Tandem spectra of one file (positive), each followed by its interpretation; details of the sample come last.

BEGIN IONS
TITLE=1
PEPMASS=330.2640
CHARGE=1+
81.0700 26
85.0285 999 C4H5O2+
95.0855 74 C7H11+
144.1019 29
169.1586 22
271.1902 115 C15H27O4+ loss of C3H9N
330.2640 563 C18H36NO4+ (precursor)
END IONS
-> [M+H]+ of CAR 11:0, C18H35NO4 (rule-based lipid annotation). tR 509 s.

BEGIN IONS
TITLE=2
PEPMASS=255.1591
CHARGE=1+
81.0700 47 C6H9+
83.0856 31
93.0698 41 C7H9+
95.0855 99 C7H11+
107.0855 78 C8H11+
109.0647 31
109.1011 190 C8H13+
111.0803 48 C7H11O+
119.0853 41 C9H11+
121.1011 55
123.0803 42
123.1166 27
125.0960 67 C8H13O+
135.0802 56 C9H11O+
135.1167 49 C10H15+
137.0960 88 C9H13O+
139.0752 132 C8H11O2+
145.1010 43 C11H13+
149.0960 29
149.1324 122 C11H17+
151.1118 28
151.1480 111 C11H19+
153.0908 59 C9H13O2+
159.1169 35
163.1121 32
167.1429 77 C11H19O+ loss of C3H4O3
175.1480 27
177.1277 41 C12H17O+ loss of C2H6O3
181.1222 35
191.1430 56 C13H19O+ loss of CH2O2 + H2O
193.1582 33
195.1378 999 C12H19O2+ loss of C2H4O2
219.1383 27
223.1324 46 C13H19O3+ loss of CH4O
237.1481 46 C14H21O3+ loss of H2O
255.1592 106 C14H23O4+ (precursor)
END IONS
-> The ion is C14H23O4+. Confidence 0.99. tR 510 s.

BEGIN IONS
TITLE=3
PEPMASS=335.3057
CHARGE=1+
81.0700 301 C6H9+
85.0648 88 C5H9O+
93.0699 191 C7H9+
95.0491 119 C6H7O+
95.0855 343 C7H11+
97.0648 92 C6H9O+
105.0699 107 C8H9+
107.0855 227 C8H11+
109.0648 137 C7H9O+
109.1012 464 C8H13+
114.0913 824 C6H12NO+
119.0855 136 C9H11+
121.1011 195
123.0804 99
123.1167 143 C9H15+
125.0961 86 C8H13O+
131.0856 87 C10H11+
131.1178 999 C6H15N2O+
133.1010 149
135.0804 112 C9H11O+
135.1167 161 C10H15+
137.0960 96 C9H13O+
145.1011 116 C11H13+
147.1167 88 C11H15+
149.0961 89 C10H13O+
149.1324 215 C11H17+
159.1167 104 C12H15+
161.0961 102 C11H13O+
163.1117 95 C11H15O+
171.1167 83 C13H15+
275.1640 89
299.1999 120
303.1585 130
317.1740 189
317.2109 193
335.3055 470 C21H39N2O+ (precursor)
END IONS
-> Likely formula C21H38N2O ([M+H]+, ion C21H39N2O+). Likely class: Prenol lipids. Confidence 0.98. tR 510 s.

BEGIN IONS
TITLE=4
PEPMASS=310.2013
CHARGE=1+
79.0544 47 C6H7+
81.0700 92 C6H9+
83.0493 30
85.0649 37
86.0601 83 C4H8NO+
91.0541 31
93.0699 161 C7H9+
95.0491 32
95.0855 87 C7H11+
97.0648 29
105.0699 35
107.0855 82 C8H11+
109.0647 28
109.1011 37
114.0549 91 C5H8NO2+
116.0706 999 C5H10NO2+
119.0855 43 C9H11+
121.1011 40
131.0855 28
132.0655 249 C5H10NO3+
133.1012 48
135.0804 45 C9H11O+
135.1168 101 C10H15+
149.1325 53 C11H17+
159.1168 53 C12H15+
161.1326 21
177.1273 108 C12H17O+
246.1845 22
264.1955 69 C16H26NO2+ loss of CH2O2
275.1650 46 C17H23O3+ loss of H2O + NH3
275.2011 26
278.1762 45
292.1360 22
292.1909 249 C17H26NO3+ loss of H2O
293.1756 26
310.2027 198 C17H28NO4+ (precursor)
END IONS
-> The ion is C17H28NO4+. Likely class: Carboxylic acids and derivatives. Confidence 1.00. tR 510 s.

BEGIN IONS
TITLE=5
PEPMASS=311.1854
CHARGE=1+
81.0700 58 C6H9+
83.0492 31
93.0699 63 C7H9+
95.0855 84 C7H11+
97.0647 40
99.0804 61 C6H11O+
105.0699 48 C8H9+
107.0855 54 C8H11+
109.0648 34
109.1012 47 C8H13+
111.0440 33
116.0705 111
117.0746 38
119.0854 36
121.1011 71
123.0803 100
125.0959 32
133.0642 34
133.1012 33
135.0802 32
139.1116 101 C9H15O+
149.0961 42 C10H13O+
151.1116 32
167.1066 491 C10H15O2+
181.0497 34
183.1015 370 C10H15O3+
185.1171 54 C10H17O3+
187.1115 33
191.1064 41 C12H15O2+
209.1169 217 C12H17O3+
235.1326 50 C14H19O3+ loss of C3H8O2
237.1118 130 C13H17O4+ loss of C4H10O
265.1797 999 C16H25O3+ loss of CH2O2
275.2002 57
293.1745 980 C17H25O4+ loss of H2O
311.1854 177 C17H27O5+ (precursor)
END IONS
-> The ion is C17H27O5+. Confidence 0.97. tR 511 s.

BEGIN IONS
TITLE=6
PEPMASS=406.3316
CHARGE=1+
79.0544 46 C6H7+
81.0700 209 C6H9+
83.0857 52 C6H11+
85.0649 64 C5H9O+
86.0602 66 C4H8NO+
87.0441 144 C4H7O2+
91.0543 38 C7H7+
93.0699 81 C7H9+
95.0855 269 C7H11+
101.0597 141 C5H9O2+
104.0705 531 C4H10NO2+
105.0698 178 C8H9+
107.0855 191 C8H11+
109.1012 353 C8H13+
111.0805 50 C7H11O+
116.0706 64 C5H10NO2+
118.0862 161 C5H12NO2+
119.0855 225 C9H11+
121.1011 183
123.1167 113 C9H15+
125.0961 39 C8H13O+
133.1011 297
135.1167 74 C10H15+
139.1117 52 C9H15O+
147.1167 273 C11H15+
161.1324 109 C12H17+
170.1175 45 C9H16NO2+
172.1331 519 C9H18NO2+
175.1480 43 C13H19+
186.1488 121 C10H20NO2+
203.1793 123 C15H23+
235.2058 39 C16H27O+
371.1849 53
374.3053 309 C24H40NO2+ loss of CH4O
389.1948 57
406.3318 999 C25H44NO3+ (precursor)
END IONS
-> Likely formula C25H43NO3 ([M+H]+, ion C25H44NO3+). Confidence 0.84. tR 511 s.

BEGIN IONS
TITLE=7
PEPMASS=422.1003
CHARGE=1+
258.0316 147
286.0264 999 C15H9ClNO3+
318.0527 278 C16H13ClNO4+
346.0839 68 C18H17ClNO4+ loss of C2H4O3
376.0577 91 C18H15ClNO6+ loss of C2H6O
422.0996 176 C20H21ClNO7+ (precursor)
END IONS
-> Level 2: O-Des[2-aminoethyl]-O-carboxymethyl dehydroamlodipine | C20H20ClNO7 | [M+H]+ | CCOC(=O)c1c(COCC(=O)O)nc(C)c(C(=O)OC)c1-c1ccccc1Cl. tR 512 s.

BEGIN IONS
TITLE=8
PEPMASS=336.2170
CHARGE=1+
81.0700 25
83.0856 38
85.0648 94 C5H9O+
91.0542 476 C7H7+
97.1012 65 C7H13+
100.0393 234 C4H6NO2+
101.0233 78 C4H5O3+
105.0699 231 C8H9+
107.0855 21
109.1012 49 C8H13+
117.0698 303 C9H9+
118.0498 88 C4H8NO3+
119.0855 58 C9H11+
120.0807 197 C8H10N+
131.0855 198 C10H11+
145.1011 101 C11H13+
159.1169 22
169.1010 29
171.1167 26
181.1008 29
187.1116 81 C13H15O+
199.1115 32
201.1635 45 C15H21+
218.1904 999 C15H24N+
236.2007 31
273.1858 23
283.1700 31
291.1739 45
300.1962 62 C19H26NO2+ loss of 2 H2O
301.1800 31
304.1910 21
318.2068 336 C19H28NO3+ loss of H2O
319.1903 24
336.2187 107 C19H30NO4+ (precursor)
END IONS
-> The ion is C19H30NO4+. Confidence 1.00. tR 513 s.

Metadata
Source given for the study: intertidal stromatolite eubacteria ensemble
Acquired on: Q Exactive
Site: S7
Method: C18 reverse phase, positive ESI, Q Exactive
Setting: stromatolite barrage pool
Material: pool water (dissolved organic matter)
Title: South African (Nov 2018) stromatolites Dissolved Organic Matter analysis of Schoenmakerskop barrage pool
